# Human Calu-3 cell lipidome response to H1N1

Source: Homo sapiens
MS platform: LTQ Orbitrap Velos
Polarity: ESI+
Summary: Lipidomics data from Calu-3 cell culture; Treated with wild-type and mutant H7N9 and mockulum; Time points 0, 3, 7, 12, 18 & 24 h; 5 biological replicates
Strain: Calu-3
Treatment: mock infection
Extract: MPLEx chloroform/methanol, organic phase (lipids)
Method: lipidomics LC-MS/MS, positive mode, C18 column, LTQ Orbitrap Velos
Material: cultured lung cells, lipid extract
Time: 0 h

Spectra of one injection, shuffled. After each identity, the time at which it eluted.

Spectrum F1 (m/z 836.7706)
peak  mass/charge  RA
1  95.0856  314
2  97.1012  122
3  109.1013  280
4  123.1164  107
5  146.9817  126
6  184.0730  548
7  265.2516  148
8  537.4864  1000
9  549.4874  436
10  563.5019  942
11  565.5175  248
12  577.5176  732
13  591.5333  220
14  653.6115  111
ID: [M+NH4]+ of TG 49:1, C52H98O6 (rule-based lipid annotation). Sum composition; the individual chains are not resolved. It comes off at 70.15 min.
Assigned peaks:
  95.0856 C7H11+
  97.1012 C7H13+
  109.1013 C8H13+
  123.1164 C9H15+
  265.2516 C18H33O+
  537.4864 C34H65O4+
  549.4874 C35H65O4+
  563.5019 C36H67O4+
  565.5175 C36H69O4+
  577.5176 C37H69O4+
  591.5333 C38H71O4+

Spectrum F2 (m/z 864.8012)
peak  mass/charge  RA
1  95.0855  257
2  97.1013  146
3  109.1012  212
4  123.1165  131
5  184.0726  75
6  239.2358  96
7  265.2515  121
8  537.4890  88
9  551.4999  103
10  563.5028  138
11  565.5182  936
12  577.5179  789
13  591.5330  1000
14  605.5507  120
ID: Lipid: TG 51:1 (C54H102O6, [M+NH4]+). It comes off at 70.95 min.
Assigned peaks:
  95.0855 C7H11+
  97.1013 C7H13+
  109.1012 C8H13+
  123.1165 C9H15+
  239.2358 C16H31O+
  265.2515 C18H33O+
  537.4890 C34H65O4+
  563.5028 C36H67O4+
  565.5182 C36H69O4+
  577.5179 C37H69O4+
  591.5330 C38H71O4+
  605.5507 C39H73O4+

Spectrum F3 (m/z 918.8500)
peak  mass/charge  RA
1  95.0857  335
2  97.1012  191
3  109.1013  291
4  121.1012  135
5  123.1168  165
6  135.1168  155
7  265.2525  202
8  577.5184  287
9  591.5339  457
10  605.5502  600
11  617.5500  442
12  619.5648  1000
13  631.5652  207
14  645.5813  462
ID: [M+NH4]+ of TG 55:2, C58H108O6 (rule-based lipid annotation). It comes off at 71.77 min.
Assigned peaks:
  95.0857 C7H11+
  97.1012 C7H13+
  109.1013 C8H13+
  121.1012 C9H13+
  123.1168 C9H15+
  135.1168 C10H15+
  265.2525 C18H33O+
  577.5184 C37H69O4+
  591.5339 C38H71O4+
  605.5502 C39H73O4+
  617.5500 C40H73O4+
  619.5648 C40H75O4+
  631.5652 C41H75O4+
  645.5813 C42H77O4+

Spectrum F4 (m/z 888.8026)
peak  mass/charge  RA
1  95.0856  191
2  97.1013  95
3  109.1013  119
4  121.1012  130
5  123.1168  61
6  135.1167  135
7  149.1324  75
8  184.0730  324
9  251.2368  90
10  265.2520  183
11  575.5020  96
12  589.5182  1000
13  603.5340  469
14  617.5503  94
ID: [M+NH4]+ of TG 53:3, C56H102O6 (rule-based lipid annotation). It comes off at 70.36 min.
Assigned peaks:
  95.0856 C7H11+
  97.1013 C7H13+
  109.1013 C8H13+
  121.1012 C9H13+
  123.1168 C9H15+
  135.1167 C10H15+
  149.1324 C11H17+
  251.2368 C17H31O+
  265.2520 C18H33O+
  575.5020 C37H67O4+
  589.5182 C38H69O4+
  603.5340 C39H71O4+
  617.5503 C40H73O4+

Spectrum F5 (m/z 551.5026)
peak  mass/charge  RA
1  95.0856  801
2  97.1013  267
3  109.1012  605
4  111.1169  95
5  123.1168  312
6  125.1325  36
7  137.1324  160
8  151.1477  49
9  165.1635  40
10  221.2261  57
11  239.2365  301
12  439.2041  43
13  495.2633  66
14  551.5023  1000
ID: Ion formula C35H67O4+; adduct and structure open. Likely class: Glycerolipids. Confidence 1.00. It comes off at 70.76 min.
Assigned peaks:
  95.0856 C7H11+
  97.1013 C7H13+
  109.1012 C8H13+
  111.1169 C8H15+
  123.1168 C9H15+
  125.1325 C9H17+
  137.1324 C10H17+
  151.1477 C11H19+
  165.1635 C12H21+
  221.2261 C16H29+
  239.2365 C16H31O+
  551.5023 C35H67O4+ precursor

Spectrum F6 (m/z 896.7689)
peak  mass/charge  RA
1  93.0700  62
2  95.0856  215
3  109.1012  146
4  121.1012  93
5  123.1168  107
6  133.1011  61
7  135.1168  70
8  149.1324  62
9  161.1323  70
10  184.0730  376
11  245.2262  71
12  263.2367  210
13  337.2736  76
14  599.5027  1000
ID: Lipid: TG 54:6 (C57H98O6, [M+NH4]+). It comes off at 68.62 min.
Assigned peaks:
  93.0700 C7H9+
  95.0856 C7H11+
  109.1012 C8H13+
  121.1012 C9H13+
  123.1168 C9H15+
  133.1011 C10H13+
  135.1168 C10H15+
  149.1324 C11H17+
  161.1323 C12H17+
  245.2262 C18H29+
  263.2367 C18H31O+
  337.2736 C21H37O3+
  599.5027 C39H67O4+

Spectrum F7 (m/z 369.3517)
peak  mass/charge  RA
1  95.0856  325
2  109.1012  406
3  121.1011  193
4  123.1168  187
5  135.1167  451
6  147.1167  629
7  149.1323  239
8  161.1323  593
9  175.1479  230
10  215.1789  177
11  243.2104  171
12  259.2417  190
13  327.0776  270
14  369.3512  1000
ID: Ion formula C27H45+; adduct and structure open. Likely class: Steroids and steroid derivatives. Confidence 1.00. It comes off at 72.19 min.
Assigned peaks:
  95.0856 C7H11+
  109.1012 C8H13+
  121.1011 C9H13+
  123.1168 C9H15+
  135.1167 C10H15+
  147.1167 C11H15+
  149.1323 C11H17+
  161.1323 C12H17+
  175.1479 C13H19+
  215.1789 C16H23+
  243.2104 C18H27+
  259.2417 C19H31+
  369.3512 C27H45+ precursor

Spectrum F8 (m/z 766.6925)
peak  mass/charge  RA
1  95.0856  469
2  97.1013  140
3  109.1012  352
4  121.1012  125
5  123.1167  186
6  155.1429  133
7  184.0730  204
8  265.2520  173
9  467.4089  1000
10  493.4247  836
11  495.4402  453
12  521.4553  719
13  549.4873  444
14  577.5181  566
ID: [M+NH4]+ of TG 44:1, C47H88O6 (rule-based lipid annotation). It comes off at 67.92 min.
Assigned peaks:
  95.0856 C7H11+
  97.1013 C7H13+
  109.1012 C8H13+
  121.1012 C9H13+
  123.1167 C9H15+
  155.1429 C10H19O+
  265.2520 C18H33O+
  467.4089 C29H55O4+
  493.4247 C31H57O4+
  495.4402 C31H59O4+
  521.4553 C33H61O4+
  549.4873 C35H65O4+
  577.5181 C37H69O4+

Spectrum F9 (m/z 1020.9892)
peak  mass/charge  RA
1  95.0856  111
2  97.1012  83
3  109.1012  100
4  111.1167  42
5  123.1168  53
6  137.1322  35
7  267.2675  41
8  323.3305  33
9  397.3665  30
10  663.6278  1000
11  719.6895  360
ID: Lipid: TG 62:0 (C65H126O6, [M+NH4]+). Only the total of carbons and double bonds is known. It comes off at 74.79 min.
Assigned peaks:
  95.0856 C7H11+
  97.1012 C7H13+
  109.1012 C8H13+
  111.1167 C8H15+
  123.1168 C9H15+
  267.2675 C18H35O+
  663.6278 C43H83O4+
  719.6895 C47H91O4+

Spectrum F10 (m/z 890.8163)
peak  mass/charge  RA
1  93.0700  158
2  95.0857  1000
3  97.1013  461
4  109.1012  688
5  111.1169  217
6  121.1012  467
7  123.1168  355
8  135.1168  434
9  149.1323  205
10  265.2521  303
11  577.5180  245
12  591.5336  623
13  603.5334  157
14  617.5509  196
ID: [M+NH4]+ of TG 53:2, C56H104O6 (rule-based lipid annotation). It comes off at 71.00 min.
Assigned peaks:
  93.0700 C7H9+
  95.0857 C7H11+
  97.1013 C7H13+
  109.1012 C8H13+
  111.1169 C8H15+
  121.1012 C9H13+
  123.1168 C9H15+
  135.1168 C10H15+
  149.1323 C11H17+
  265.2521 C18H33O+
  577.5180 C37H69O4+
  591.5336 C38H71O4+
  603.5334 C39H71O4+
  617.5509 C40H73O4+

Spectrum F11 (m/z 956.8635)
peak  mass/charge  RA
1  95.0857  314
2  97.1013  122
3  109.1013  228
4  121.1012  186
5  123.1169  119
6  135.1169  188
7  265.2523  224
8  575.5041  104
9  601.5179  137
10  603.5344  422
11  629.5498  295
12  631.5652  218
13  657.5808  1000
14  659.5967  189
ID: triacylglycerol; TG 58:4; C61H110O6; [M+NH4]+. Only the total of carbons and double bonds is known. It comes off at 71.54 min.
Assigned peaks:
  95.0857 C7H11+
  97.1013 C7H13+
  109.1013 C8H13+
  121.1012 C9H13+
  123.1169 C9H15+
  135.1169 C10H15+
  265.2523 C18H33O+
  575.5041 C37H67O4+
  601.5179 C39H69O4+
  603.5344 C39H71O4+
  629.5498 C41H73O4+
  631.5652 C41H75O4+
  657.5808 C43H77O4+
  659.5967 C43H79O4+

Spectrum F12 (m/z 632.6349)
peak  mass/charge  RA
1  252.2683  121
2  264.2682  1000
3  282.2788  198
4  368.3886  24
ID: Level 3: Cer 18:1;O2/24:0 | C42H83NO3 | [M+H-H2O]+. Double-bond positions are not determined. It comes off at 64.65 min.
Assigned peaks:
  252.2683 C17H34N+
  264.2682 C18H34N+
  282.2788 C18H36NO+

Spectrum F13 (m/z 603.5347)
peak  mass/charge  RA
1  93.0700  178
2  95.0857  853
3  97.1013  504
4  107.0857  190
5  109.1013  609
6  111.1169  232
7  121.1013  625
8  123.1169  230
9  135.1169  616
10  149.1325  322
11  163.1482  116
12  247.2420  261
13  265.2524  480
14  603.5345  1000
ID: Ion formula C39H71O4+; adduct and structure open. Likely class: Glycerolipids. Confidence 1.00. It comes off at 70.79 min.
Assigned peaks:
  93.0700 C7H9+
  95.0857 C7H11+
  97.1013 C7H13+
  107.0857 C8H11+
  109.1013 C8H13+
  111.1169 C8H15+
  121.1013 C9H13+
  123.1169 C9H15+
  135.1169 C10H15+
  149.1325 C11H17+
  163.1482 C12H19+
  247.2420 C18H31+
  265.2524 C18H33O+
  603.5345 C39H71O4+ precursor

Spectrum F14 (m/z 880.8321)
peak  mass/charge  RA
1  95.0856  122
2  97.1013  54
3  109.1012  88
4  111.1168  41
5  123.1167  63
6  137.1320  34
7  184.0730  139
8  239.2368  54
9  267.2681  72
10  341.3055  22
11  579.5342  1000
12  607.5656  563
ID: Level 3: TG 52:0 | C55H106O6 | [M+NH4]+. It comes off at 72.14 min.
Assigned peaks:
  95.0856 C7H11+
  97.1013 C7H13+
  109.1012 C8H13+
  111.1168 C8H15+
  123.1167 C9H15+
  239.2368 C16H31O+
  267.2681 C18H35O+
  579.5342 C37H71O4+
  607.5656 C39H75O4+

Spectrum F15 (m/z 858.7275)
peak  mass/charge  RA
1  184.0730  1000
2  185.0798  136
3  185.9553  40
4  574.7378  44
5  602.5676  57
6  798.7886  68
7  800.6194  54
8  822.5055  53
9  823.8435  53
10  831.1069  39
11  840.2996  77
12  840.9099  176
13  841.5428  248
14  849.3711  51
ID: Level 3: PC O-42:1 | C50H100NO7P | [M+H]+. Sum composition; the individual chains are not resolved. It comes off at 83.73 min.
Assigned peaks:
  184.0730 C5H15NO4P+

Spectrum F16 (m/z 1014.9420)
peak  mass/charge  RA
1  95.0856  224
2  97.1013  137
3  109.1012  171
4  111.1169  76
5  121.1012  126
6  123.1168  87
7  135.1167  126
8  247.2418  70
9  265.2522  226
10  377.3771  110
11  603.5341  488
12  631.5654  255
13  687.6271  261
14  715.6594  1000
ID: triacylglycerol; TG 62:3; C65H120O6; [M+NH4]+. It comes off at 73.18 min.
Assigned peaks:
  95.0856 C7H11+
  97.1013 C7H13+
  109.1012 C8H13+
  111.1169 C8H15+
  121.1012 C9H13+
  123.1168 C9H15+
  135.1167 C10H15+
  247.2418 C18H31+
  265.2522 C18H33O+
  377.3771 C26H49O+
  603.5341 C39H71O4+
  631.5654 C41H75O4+
  687.6271 C45H83O4+
  715.6594 C47H87O4+
